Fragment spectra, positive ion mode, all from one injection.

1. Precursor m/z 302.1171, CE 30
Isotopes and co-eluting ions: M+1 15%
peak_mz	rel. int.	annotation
134.0601	5	C8H8NO+
140.0343	5	C6H6NO3+
152.0706	100	C8H10NO2+
154.0857	2
163.0867	2
164.0704	21	C9H10NO2+
165.0788	4
168.0481	4	C8H10NOS+
180.0485	2
181.0977	10	C9H13N2O2+
184.0429	4
186.0585	16	C8H12NO2S+
198.0589	4
255.0803	2
267.0802	6	C12H15N2O3S+
273.0903	81	C11H17N2O4S+
285.0902	25	C12H17N2O4S+
302.1168	43	C12H20N3O4S+ (precursor)
C12H20N3O4S+; most likely C12H19N3O4S as [M+H]+. No structure assigned. Likely class: Pyridines and derivatives. tR 582 s.

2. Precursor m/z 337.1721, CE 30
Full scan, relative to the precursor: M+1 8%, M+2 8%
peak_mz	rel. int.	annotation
60.0559	12
70.0652	30	C4H8N+
72.0806	2	C4H10N+
112.0870	15	C5H10N3+
114.1028	8	C5H12N3+
116.0704	5	C5H10NO2+
128.0706	2	C6H10NO2+
130.0974	6	C5H12N3O+
131.1294	2	C5H15N4+
158.0920	5	C6H12N3O2+
173.1396	7	C7H17N4O+
175.1192	16	C6H15N4O2+
198.1128	5	C10H16NO3+
242.1028	2	C11H16NO5+
257.1612	11	C11H21N4O3+
260.1132	6	C11H18NO6+
319.1609	7	C12H23N4O6+
337.1717	100	C12H25N4O7+ (precursor)
C12H25N4O7+; most likely C12H24N4O7 as [M+H]+. No structure assigned. tR 582 s.
Possible structures for C12H24N4O7 [M+H]+ (probability): N2-Fructopyranosylarginine, N=C(N)NCCCC(NCC1(O)OCC(O)C(O)C1O)C(=O)O: 0.22 | NC(N)=NCCCC(NCC(=O)C(O)C(O)C(O)CO)C(=O)O: 0.09 | NC(N)=NCCCC(NC1C(O)OC(CO)C(O)C1O)C(=O)O: 0.05 | not listed: 0.64

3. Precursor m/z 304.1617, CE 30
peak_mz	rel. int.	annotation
70.0653	8	C4H8N+
102.0551	4	C4H8NO2+
114.0551	26	C5H8NO2+
141.1023	10	C7H13N2O+
142.0863	5	C7H12NO2+
145.0971	3
157.0973	5	C7H13N2O2+
168.1134	4	C8H14N3O+
175.1191	11	C6H15N4O2+
185.0922	100	C8H13N2O3+
186.0768	5
196.1084	5	C9H14N3O2+
203.1025	6	C8H15N2O4+
214.1187	4
215.1021	3
240.1342	7
286.1398	70
287.1354	3
C11H22N5O5+; most likely C11H21N5O5 as [M+H]+. No structure assigned. Likely class: Carboxylic acids and derivatives. tR 583 s.
Possible structures for C11H21N5O5 [M+H]+ (probability): gamma-Glutamylarginine, N=C(N)NCCCC(NC(=O)CCC(N)C(=O)O)C(=O)O: 0.14 | N=C(N)NCCCC(NC(CCC(N)=O)C(=O)O)C(=O)O (in silico): 0.11 | not listed: 0.75

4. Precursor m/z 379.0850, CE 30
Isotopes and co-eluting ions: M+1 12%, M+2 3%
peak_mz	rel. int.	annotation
85.0282	1
127.0387	1
163.0004	1
185.0423	13	C6H10NaO5+
199.0216	3	C6H8NaO6+
203.0525	1
217.0322	43	C6H10NaO7+
289.0483	1
361.0747	8	C12H18NaO11+
379.0849	100	C12H20NaO12+ (precursor)
C12H20NaO12+; most likely C12H20O12 as [M+Na]+. No structure assigned. tR 585 s.

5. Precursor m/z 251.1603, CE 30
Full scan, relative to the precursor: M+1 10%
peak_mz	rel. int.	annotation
69.0904	3
70.0654	6	C4H8N+
71.0605	3
72.0809	89	C4H10N+
84.0811	9	C5H10N+
89.1073	3
97.0285	4	C5H5O2+
98.0320	4
198.1127	25	C10H16NO3+
215.1396	28	C10H19N2O3+
216.1231	37	C10H18NO4+
233.1507	22	C10H21N2O4+
234.1331	11	C10H20NO5+
251.1604	100	C10H23N2O5+ (precursor)
C10H23N2O5+; most likely C10H22N2O5 as [M+H]+. No structure assigned. Likely class: Organooxygen compounds. tR 585 s.
Possible structures for C10H22N2O5 [M+H]+ (probability): NCCCCNCC(=O)C(O)C(O)C(O)CO (in silico): 0.05 | NCCCCNC1C(O)OC(CO)C(O)C1O (in silico): 0.04 | NCCCCNCC1(O)OC(CO)C(O)C1O (in silico): 0.04 | NCCCCNC(C=O)C(O)C(O)C(O)CO (in silico): 0.03 | not listed: 0.84

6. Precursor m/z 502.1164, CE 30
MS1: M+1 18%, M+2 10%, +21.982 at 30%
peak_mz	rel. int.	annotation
74.0060	12	C2H4NS+
84.0445	8	C4H6NO+
85.0285	17	C4H5O2+
107.9937	46
127.0390	6	C6H7O3+
130.0499	81	C5H8NO3+
177.0330	10
193.9938	5
201.9991	8
211.0207	100
235.0206	6
253.0312	10
265.0314	16
270.0466	54
340.0632	7	C10H18N3O6S2+
373.0735	100	C11H21N2O8S2+
427.0835	15	C14H23N2O9S2+
502.1158	28	C16H28N3O11S2+ (precursor)
C16H28N3O11S2+; most likely C16H27N3O11S2 as [M+H]+. No structure assigned. Likely class: Carboxylic acids and derivatives. tR 586 s.
Possible structures for C16H27N3O11S2 [M+H]+ (probability): NC(CCC(=O)NC(CSSC1OC(CO)C(O)C(O)C1O)C(=O)NCC(=O)O)C(=O)O (in silico): 0.22 | not listed: 0.78

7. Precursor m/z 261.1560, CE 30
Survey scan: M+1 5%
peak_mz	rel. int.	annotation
84.0809	41	C5H10N+
87.0554	7	C3H7N2O+
98.9843	27
109.0286	7	C6H5O2+
127.0390	16	C6H7O3+
129.1023	100	C6H13N2O+
130.0864	23	C6H12NO2+
147.1129	32	C6H15N2O2+
157.0968	13	C7H13N2O2+
184.1081	9	C8H14N3O2+
198.1239	4
209.0923	32
226.1185	25	C10H16N3O3+
227.1031	4
243.0480	4
243.1459	10	C10H19N4O3+
244.1299	25	C10H18N3O4+
261.1562	97	C10H21N4O4+ (precursor)
C10H21N4O4+; most likely C10H20N4O4 as [M+H]+. No structure assigned. Likely class: Carboxylic acids and derivatives. tR 587 s.
Possible structures for C10H20N4O4 [M+H]+ (probability): Asparaginyl-Lysine, NCCCCC(NC(=O)C(N)CC(N)=O)C(=O)O: 0.32 | not listed: 0.68

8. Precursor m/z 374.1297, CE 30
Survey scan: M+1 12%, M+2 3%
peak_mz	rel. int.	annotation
61.0287	3
69.0336	4	C4H5O+
73.0285	4	C3H5O2+
85.0285	58	C4H5O2+
91.0391	7	C3H7O3+
97.0286	7	C5H5O2+
103.0391	4
113.0233	5	C5H5O3+
127.0391	28	C6H7O3+
131.0338	5	C5H7O4+
141.0183	100	C6H5O4+
145.0497	45	C6H9O4+
159.0289	35	C6H7O5+
163.0602	75	C6H11O5+
173.0448	5	C7H9O5+
177.0392	10	C6H9O6+
293.0862	4
321.0821	14	C12H17O10+
C12H24NO12+; most likely C12H20O12 as [M+NH4]+. No structure assigned. Likely class: Organooxygen compounds. tR 588 s.

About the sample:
Source: Arabidopsis thaliana
Mass spectrometer: Thermo Q Exactive HF hybrid Orbitrap
Sample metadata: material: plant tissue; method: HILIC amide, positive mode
Study: Arabidopsis Nit1 knockout metabolomics
Accession: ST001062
